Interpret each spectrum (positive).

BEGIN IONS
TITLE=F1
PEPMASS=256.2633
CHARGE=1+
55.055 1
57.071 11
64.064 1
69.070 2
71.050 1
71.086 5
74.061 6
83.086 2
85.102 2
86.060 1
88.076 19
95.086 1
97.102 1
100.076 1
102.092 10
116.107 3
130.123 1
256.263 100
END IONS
C16H33NO, seen as [M+H]+. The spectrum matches Palmitamide, CCCCCCCCCCCCCCCC(N)=O (MSI level 2). Chain isomers are possible. tR 6.2 min.
Peak assignments: 55.055 C4H7+; 57.071 C4H9+; 69.070 C5H9+; 71.050 C4H7O+; 71.086 C5H11+; 74.061 C3H8NO+; 83.086 C6H11+; 85.102 C6H13+; 86.060 C4H8NO+; 88.076 C4H10NO+; 95.086 C7H11+; 97.102 C7H13+; 100.076 C5H10NO+; 102.092 C5H12NO+; 116.107 C6H14NO+; 130.123 C7H16NO+; 256.263 precursor

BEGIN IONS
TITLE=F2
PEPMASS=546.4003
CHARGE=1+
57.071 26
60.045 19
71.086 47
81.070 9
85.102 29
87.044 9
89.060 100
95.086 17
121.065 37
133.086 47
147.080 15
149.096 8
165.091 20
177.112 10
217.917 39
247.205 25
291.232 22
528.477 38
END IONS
C29H56NO8+; most likely C29H52O8 as [M+NH4]+. No structure assigned. tR 5.9 min.
Possible structures for C29H52O8 [M+NH4]+ (probability): CCCCCCCCCc1ccc(OCCOCCOCCOCCOCCOCCOCCO)cc1 (49%); CCCCCCC(C)(C)c1ccc(OCCOCCOCCOCCOCCOCCOCCO)cc1 (6%); CCC(C)CCC(CC)c1ccc(OCCOCCOCCOCCOCCOCCOCCO)cc1 (5%); CC(C)CCCCCCc1ccc(OCCOCCOCCOCCOCCOCCOCCO)cc1 (3%); not listed (37%)
Peak assignments: 57.071 C4H9+; 71.086 C5H11+; 81.070 C6H9+; 85.102 C6H13+; 87.044 C4H7O2+; 95.086 C7H11+; 121.065 C8H9O+; 147.080 C10H11O+; 149.096 C10H13O+; 165.091 C10H13O2+; 247.205 C17H27O+; 291.232 C19H31O2+

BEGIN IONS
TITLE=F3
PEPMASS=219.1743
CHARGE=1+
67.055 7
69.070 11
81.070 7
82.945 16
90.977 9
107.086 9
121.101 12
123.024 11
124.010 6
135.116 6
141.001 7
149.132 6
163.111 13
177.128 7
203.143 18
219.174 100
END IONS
Ion formula C15H23O+; adduct and structure open. tR 5.6 min.
Possible structures for C15H22O [M+H]+ (probability): beta-Sinensal, C=CC(=C)CCC=C(C)CCC=C(C)C=O (16%); CC=C(C)C(=O)C1=C(C)C=C(C)CC1(C)C (3%); not listed (81%)
Peak assignments: 67.055 C5H7+; 69.070 C5H9+; 81.070 C6H9+; 107.086 C8H11+; 121.101 C9H13+ (loss of C6H10O); 135.116 C10H15+ (loss of C5H8O); 149.132 C11H17+ (loss of C4H6O); 163.111 C11H15O+ (loss of C4H8); 177.128 C12H17O+ (loss of C3H6); 203.143 C14H19O+ (loss of CH4); 219.174 precursor

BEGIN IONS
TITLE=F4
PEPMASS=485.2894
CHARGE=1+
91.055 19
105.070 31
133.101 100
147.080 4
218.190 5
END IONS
[M+H]+ of C29H40O6; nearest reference C(C)Cc1ccc(C2OC(C(O)CO)C3OC(c4ccc(CCC)cc4)OC(CCC)C3O2)cc1, or a close isomer. tR 6.0 min.
Peak assignments: 91.055 C7H7+; 105.070 C8H9+; 133.101 C10H13+; 147.080 C10H11O+

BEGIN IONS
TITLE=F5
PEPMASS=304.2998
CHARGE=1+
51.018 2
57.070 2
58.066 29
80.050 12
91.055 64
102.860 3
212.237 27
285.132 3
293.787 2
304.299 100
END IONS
[M]+ of C21H38N: Benzododecinium, CCCCCCCCCCCC[N+](C)(C)Cc1ccccc1, or an isomer much like it. tR 5.7 min.
Possible structures for C21H38N [M]+ (probability): Benzododecinium, CCCCCCCCCCCC[N+](C)(C)Cc1ccccc1 (96%); not listed (4%)
Peak assignments: 58.066 C3H8N+; 80.050 C5H6N+; 91.055 C7H7+; 212.237 C14H30N+ (loss of C7H8); 304.299 precursor

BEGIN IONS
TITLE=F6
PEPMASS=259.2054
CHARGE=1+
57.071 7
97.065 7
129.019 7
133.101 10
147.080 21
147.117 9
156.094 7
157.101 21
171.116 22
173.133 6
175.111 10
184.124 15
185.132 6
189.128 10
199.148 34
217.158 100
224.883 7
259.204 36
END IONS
Ion formula C18H27O+; adduct and structure open. tR 6.0 min.
Peak assignments: 57.071 C4H9+; 97.065 C6H9O+; 133.101 C10H13+; 147.080 C10H11O+; 147.117 C11H15+; 157.101 C12H13+; 171.116 C13H15+ (loss of C5H12O); 173.133 C13H17+ (loss of C5H10O); 184.124 C14H16+•; 185.132 C14H17+ (loss of C4H10O); 189.128 C13H17O+ (loss of C5H10); 199.148 C15H19+ (loss of C3H8O); 217.158 C15H21O+ (loss of C3H6); 259.204 precursor

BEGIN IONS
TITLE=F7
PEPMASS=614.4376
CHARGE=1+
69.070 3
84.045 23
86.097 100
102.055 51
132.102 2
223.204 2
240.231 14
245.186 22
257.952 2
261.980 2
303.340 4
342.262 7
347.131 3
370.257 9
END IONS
C32H60N3O8+; most likely C32H59N3O8 as [M+H]+. No structure assigned. tR 5.7 min.
Peak assignments: 84.045 C4H6NO+; 86.097 C5H12N+; 102.055 C4H8NO2+; 245.186 C12H25N2O3+

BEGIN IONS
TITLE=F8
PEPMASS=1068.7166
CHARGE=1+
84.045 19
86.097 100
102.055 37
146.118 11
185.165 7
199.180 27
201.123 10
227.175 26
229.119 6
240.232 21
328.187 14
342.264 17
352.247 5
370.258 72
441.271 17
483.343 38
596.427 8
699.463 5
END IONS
Precursor ion composition C54H98N7O14+; no structure assigned. tR 6.1 min.
Peak assignments: 84.045 C4H6NO+; 86.097 C5H12N+; 102.055 C4H8NO2+; 146.118 C7H16NO2+; 185.165 C10H21N2O+; 199.180 C11H23N2O+; 201.123 C9H17N2O3+; 227.175 C12H23N2O2+; 240.232 C15H30NO+; 328.187 C15H26N3O5+; 370.258 C20H36NO5+

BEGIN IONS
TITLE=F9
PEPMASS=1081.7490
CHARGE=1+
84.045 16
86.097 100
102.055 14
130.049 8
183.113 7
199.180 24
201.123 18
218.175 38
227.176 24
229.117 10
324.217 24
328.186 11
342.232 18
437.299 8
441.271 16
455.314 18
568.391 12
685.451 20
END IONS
C55H101N8O13+; most likely C55H97N7O13 as [M+NH4]+. No structure assigned. Likely class: Peptidomimetics. tR 6.1 min.
Peak assignments: 84.045 C4H6NO+; 86.097 C5H12N+; 102.055 C4H8NO2+; 130.049 C5H8NO3+; 183.113 C9H15N2O2+; 199.180 C11H23N2O+; 201.123 C9H17N2O3+; 218.175 C11H24NO3+; 227.176 C12H23N2O2+; 324.217 C18H30NO4+

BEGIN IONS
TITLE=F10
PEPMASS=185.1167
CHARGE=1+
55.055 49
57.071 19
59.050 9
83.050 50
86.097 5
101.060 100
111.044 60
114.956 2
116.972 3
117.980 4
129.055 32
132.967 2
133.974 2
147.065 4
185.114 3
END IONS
Ion formula C10H17O3+; adduct and structure open. tR 5.8 min.
Peak assignments: 55.055 C4H7+; 57.071 C4H9+; 59.050 C3H7O+; 83.050 C5H7O+; 101.060 C5H9O2+ (loss of C5H8O); 111.044 C6H7O2+ (loss of C4H10O); 129.055 C6H9O3+ (loss of C4H8)

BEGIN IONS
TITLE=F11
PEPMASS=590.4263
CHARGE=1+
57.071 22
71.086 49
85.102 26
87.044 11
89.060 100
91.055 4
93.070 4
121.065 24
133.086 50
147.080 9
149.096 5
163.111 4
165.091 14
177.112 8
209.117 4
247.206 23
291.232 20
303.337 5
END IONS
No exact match. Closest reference: Nonoxynol-9, CCCCCCCCCc1ccc(OCCOCCOCCOCCOCCOCCOCCOCCOCCO)cc1 ([M+NH4]+ 634.4525), shifted by -44.0262 (-C2H4O). So [M+NH4]+ of C31H56O9. The link is tentative. tR 5.8 min.
Peak assignments: 57.071 C4H9+; 71.086 C5H11+; 85.102 C6H13+; 87.044 C4H7O2+; 91.055 C7H7+; 93.070 C7H9+; 121.065 C8H9O+; 147.080 C10H11O+; 149.096 C10H13O+; 163.111 C11H15O+; 165.091 C10H13O2+; 209.117 C12H17O3+; 247.206 C17H27O+; 291.232 C19H31O2+

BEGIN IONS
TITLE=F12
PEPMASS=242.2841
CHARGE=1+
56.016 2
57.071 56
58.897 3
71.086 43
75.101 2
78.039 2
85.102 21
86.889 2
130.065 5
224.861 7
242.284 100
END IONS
Ion formula C16H36N+; adduct and structure open. Likely class: Organonitrogen compounds. tR 5.7 min.
Peak assignments: 57.071 C4H9+; 71.086 C5H11+; 85.102 C6H13+; 242.284 precursor

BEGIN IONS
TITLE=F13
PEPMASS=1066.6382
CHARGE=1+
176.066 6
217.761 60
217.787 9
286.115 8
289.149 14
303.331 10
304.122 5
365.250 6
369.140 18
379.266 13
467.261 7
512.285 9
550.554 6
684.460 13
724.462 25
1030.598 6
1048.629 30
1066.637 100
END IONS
Not annotated. tR 6.2 min.

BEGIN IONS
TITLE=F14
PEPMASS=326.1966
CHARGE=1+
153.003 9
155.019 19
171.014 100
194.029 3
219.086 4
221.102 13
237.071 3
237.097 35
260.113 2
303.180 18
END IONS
No confident match or formula. tR 5.8 min.

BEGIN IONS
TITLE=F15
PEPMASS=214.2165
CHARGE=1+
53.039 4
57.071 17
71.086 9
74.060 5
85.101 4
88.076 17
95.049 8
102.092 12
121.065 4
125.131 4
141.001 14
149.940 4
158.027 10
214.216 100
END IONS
C13H28NO+; most likely C13H27NO as [M+H]+. No structure assigned. tR 5.7 min.
Possible structures for C13H27NO [M+H]+ (probability): Tridecanamide, CCCCCCCCCCCCC(N)=O (50%); not listed (50%)
Peak assignments: 53.039 C4H5+; 57.071 C4H9+; 71.086 C5H11+; 74.060 C3H8NO+; 85.101 C6H13+; 88.076 C4H10NO+; 102.092 C5H12NO+; 214.216 precursor

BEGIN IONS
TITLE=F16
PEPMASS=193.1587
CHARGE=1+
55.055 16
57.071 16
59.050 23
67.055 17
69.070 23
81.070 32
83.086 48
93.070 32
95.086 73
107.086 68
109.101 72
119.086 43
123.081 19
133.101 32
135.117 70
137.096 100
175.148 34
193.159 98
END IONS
C13H21O+; most likely C13H20O as [M+H]+. No structure assigned. tR 5.6 min.
Possible structures for C13H20O [M+H]+ (probability): beta-ionone, CC(=O)C=CC1=C(C)CCCC1(C)C (29%); 2-methyl-3-(2,6,6-trimethylcyclohex-2-en-1-yl)prop-2-enal, CC(C=O)=CC1C(C)=CCCC1(C)C (4%); 3a,6-dimethyl-6a-propan-2-yl-3,4-dihydro-1H-pentalen-2-one, CC1=CCC2(C)CC(=O)CC12C(C)C (4%); CC(C)=C1CCC2(C)CC(=O)CC12C (3%); not listed (60%)
Peak assignments: 55.055 C4H7+; 57.071 C4H9+; 59.050 C3H7O+; 67.055 C5H7+; 69.070 C5H9+; 81.070 C6H9+; 83.086 C6H11+; 93.070 C7H9+; 95.086 C7H11+ (loss of C6H10O); 107.086 C8H11+ (loss of C5H10O); 109.101 C8H13+ (loss of C5H8O); 119.086 C9H11+ (loss of C4H10O); 123.081 C8H11O+ (loss of C5H10); 133.101 C10H13+ (loss of C3H8O); 135.117 C10H15+ (loss of C3H6O); 137.096 C9H13O+ (loss of C4H8); 175.148 C13H19+ (loss of H2O); 193.159 precursor

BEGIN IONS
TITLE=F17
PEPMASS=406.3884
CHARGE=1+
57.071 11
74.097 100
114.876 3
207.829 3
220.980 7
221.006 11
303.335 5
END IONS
No confident match or formula. tR 6.1 min.

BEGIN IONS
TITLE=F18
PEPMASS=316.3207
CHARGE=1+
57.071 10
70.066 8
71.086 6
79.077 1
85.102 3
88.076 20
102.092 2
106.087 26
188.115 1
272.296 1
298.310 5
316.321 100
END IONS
Ion formula C19H42NO2+; adduct and structure open. tR 5.5 min.
Peak assignments: 57.071 C4H9+; 71.086 C5H11+; 85.102 C6H13+; 298.310 C19H40NO+ (loss of H2O); 316.321 precursor

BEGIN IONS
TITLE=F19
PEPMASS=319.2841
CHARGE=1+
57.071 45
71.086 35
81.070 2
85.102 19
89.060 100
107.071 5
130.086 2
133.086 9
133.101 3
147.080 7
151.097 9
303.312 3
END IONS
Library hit: Triethylene Glycol Monododecyl Ether; C18H38O4; [M+H]+; C(CCCCCCCCC)CCOCCOCCOCCO. Chain isomers are possible. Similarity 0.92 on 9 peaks. tR 6.0 min.
Peak assignments: 57.071 C4H9+; 71.086 C5H11+; 85.102 C6H13+; 107.071 C4H11O3+; 151.097 C6H15O4+

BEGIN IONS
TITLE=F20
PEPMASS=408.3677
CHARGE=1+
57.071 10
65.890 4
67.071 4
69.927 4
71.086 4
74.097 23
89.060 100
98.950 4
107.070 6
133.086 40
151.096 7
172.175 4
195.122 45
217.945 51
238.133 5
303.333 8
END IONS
Ion formula C22H50NO5+; adduct and structure open. tR 6.2 min.
Peak assignments: 57.071 C4H9+; 107.070 C4H11O3+; 151.096 C6H15O4+; 195.122 C8H19O5+

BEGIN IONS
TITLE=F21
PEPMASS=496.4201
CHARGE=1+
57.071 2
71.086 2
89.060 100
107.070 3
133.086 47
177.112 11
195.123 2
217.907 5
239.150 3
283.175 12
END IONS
C26H58NO7+; most likely C26H54O7 as [M+NH4]+. No structure assigned. Likely class: Organooxygen compounds. tR 6.2 min.
Possible structures for C26H54O7 [M+NH4]+ (probability): 3,6,9,12,15,18-Hexaoxadotriacontan-1-ol, CCCCCCCCCCCCCCOCCOCCOCCOCCOCCOCCO (30%); CCCCCCCCCCCCC(C)OCCOCCOCCOCCOCCOCCO (in silico) (7%); not listed (63%)
Peak assignments: 283.175 C12H27O7+

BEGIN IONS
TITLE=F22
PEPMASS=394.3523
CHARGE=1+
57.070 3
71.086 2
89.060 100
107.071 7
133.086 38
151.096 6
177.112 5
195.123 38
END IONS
C21H48NO5+; most likely C21H44O5 as [M+NH4]+. No structure assigned. Likely class: Organooxygen compounds. tR 6.1 min.
Possible structures for C21H44O5 [M+NH4]+ (probability): 2-[2-[2-(2-tridecoxyethoxy)ethoxy]ethoxy]ethanol, CCCCCCCCCCCCCOCCOCCOCCOCCO (13%); 2-[2-[2-(2-tridecan-7-yloxyethoxy)ethoxy]ethoxy]ethanol, CCCCCCC(CCCCCC)OCCOCCOCCOCCO (6%); CCCCCCCCCCCC(C)OCCOCCOCCOCCO (in silico) (4%); not listed (77%)
Peak assignments: 107.071 C4H11O3+; 151.096 C6H15O4+; 195.123 C8H19O5+

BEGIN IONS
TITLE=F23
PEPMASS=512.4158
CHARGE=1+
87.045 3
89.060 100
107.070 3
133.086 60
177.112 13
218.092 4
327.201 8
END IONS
C26H58NO8+; most likely C26H54O8 as [M+NH4]+. No structure assigned. tR 5.9 min.
Possible structures for C26H54O8 [M+NH4]+ (probability): Dodecylheptaglycol, CCCCCCCCCCCCOCCOCCOCCOCCOCCOCCOCCO (30%); CCCCCCCCCCC(C)OCCOCCOCCOCCOCCOCCOCCO (in silico) (5%); not listed (65%)
Peak assignments: 89.060 C4H9O2+; 133.086 C6H13O3+; 177.112 C8H17O4+; 327.201 C14H31O8+

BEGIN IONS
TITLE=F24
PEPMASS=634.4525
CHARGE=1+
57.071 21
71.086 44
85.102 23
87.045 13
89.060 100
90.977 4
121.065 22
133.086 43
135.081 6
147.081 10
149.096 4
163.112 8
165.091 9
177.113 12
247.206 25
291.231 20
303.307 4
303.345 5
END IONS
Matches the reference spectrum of Nonoxynol-9. Formula C33H60O10, ion [M+NH4]+, structure CCCCCCCCCc1ccc(OCCOCCOCCOCCOCCOCCOCCOCCOCCO)cc1. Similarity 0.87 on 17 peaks. tR 5.8 min.
Peak assignments: 57.071 C4H9+ (piece *CCCC); 71.086 C5H11+ (piece *CCCCC); 85.102 C6H13+ (piece *CCCCCC); 87.045 C4H7O2+; 89.060 C4H9O2+ (piece *CCOCCO); 121.065 C8H9O+; 133.086 C6H13O3+ (piece *CCOCCOCCO); 135.081 C9H11O+; 147.081 C10H11O+; 149.096 C10H13O+; 163.112 C11H15O+; 165.091 C10H13O2+; 177.113 C8H17O4+ (piece *CCOCCOCCOCCO); 247.206 C17H27O+ (piece *CCOc1ccc(CCCCCCCCC)cc1); 291.231 C19H31O2+ (piece *CCOCCOc1ccc(CCCCCCCCC)cc1)

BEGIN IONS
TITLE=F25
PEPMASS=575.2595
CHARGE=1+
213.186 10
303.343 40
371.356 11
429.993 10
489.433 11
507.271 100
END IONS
Unassigned. tR 6.0 min.

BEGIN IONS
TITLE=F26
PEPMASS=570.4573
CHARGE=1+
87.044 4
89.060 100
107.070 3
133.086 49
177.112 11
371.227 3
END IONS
C29H64NO9+; most likely C29H60O9 as [M+NH4]+. No structure assigned. tR 6.0 min.
Possible structures for C29H60O9 [M+NH4]+ (probability): CCCCCCCCCCCC(C)OCCOCCOCCOCCOCCOCCOCCOCCO (26%); CCCCCCCCCCCCCOCCOCCOCCOCCOCCOCCOCCOCCO (14%); CCCCCCCCCCC(CC)OCCOCCOCCOCCOCCOCCOCCOCCO (in silico) (4%); CCCCCCC(CCCCCC)OCCOCCOCCOCCOCCOCCOCCOCCO (in silico) (3%); not listed (53%)
Peak assignments: 89.060 C4H9O2+; 133.086 C6H13O3+; 177.112 C8H17O4+

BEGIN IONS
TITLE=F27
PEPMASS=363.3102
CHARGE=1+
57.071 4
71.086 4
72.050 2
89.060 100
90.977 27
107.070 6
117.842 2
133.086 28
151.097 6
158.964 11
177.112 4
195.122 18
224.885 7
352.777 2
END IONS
C20H43O5+; most likely C20H42O5 as [M+H]+. No structure assigned. tR 5.9 min.
Possible structures for C20H42O5 [M+H]+ (probability): 3,6,9,12-Tetraoxatetracosan-1-ol, CCCCCCCCCCCCOCCOCCOCCOCCO (30%); 2-[2-[2-[2-(3-methylundecoxy)ethoxy]ethoxy]ethoxy]ethanol, CCCCCCCCC(C)CCOCCOCCOCCOCCO (3%); 2-[2-[2-(2-dodecan-2-yloxyethoxy)ethoxy]ethoxy]ethanol, CCCCCCCCCCC(C)OCCOCCOCCOCCO (3%); not listed (64%)
Peak assignments: 57.071 C4H9+; 71.086 C5H11+; 107.070 C4H11O3+; 151.097 C6H15O4+; 195.122 C8H19O5+

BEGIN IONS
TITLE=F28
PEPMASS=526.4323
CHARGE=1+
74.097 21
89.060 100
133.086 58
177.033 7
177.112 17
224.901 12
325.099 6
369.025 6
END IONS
Ion formula C27H60NO8+; adduct and structure open. tR 6.1 min.

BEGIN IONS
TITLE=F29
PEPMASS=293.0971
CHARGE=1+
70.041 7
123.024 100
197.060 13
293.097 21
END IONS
C19H14FO2+; most likely C19H13FO2 as [M+H]+. No structure assigned. Likely class: Benzene and substituted derivatives. tR 5.8 min.
Possible structures for C19H13FO2 [M+H]+ (probability): (2-fluorophenyl)-(4-phenoxyphenyl)methanone, O=C(c1ccc(Oc2ccccc2)cc1)c1ccccc1F (26%); (4-fluorophenyl)-(4-phenoxyphenyl)methanone, O=C(c1ccc(F)cc1)c1ccc(Oc2ccccc2)cc1 (8%); not listed (66%)
Peak assignments: 123.024 C7H4FO+; 197.060 C13H9O2+ (loss of C6H5F); 293.097 precursor

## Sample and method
Species: Bacillus subtilis
Acquired on: Q Exactive HF
Preparation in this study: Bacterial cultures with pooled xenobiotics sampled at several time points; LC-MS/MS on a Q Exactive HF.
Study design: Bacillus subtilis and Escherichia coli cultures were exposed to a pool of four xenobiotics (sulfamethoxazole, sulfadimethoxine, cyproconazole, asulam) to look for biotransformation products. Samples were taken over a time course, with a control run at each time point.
Method: Q Exactive HF
Time: time point 2
Data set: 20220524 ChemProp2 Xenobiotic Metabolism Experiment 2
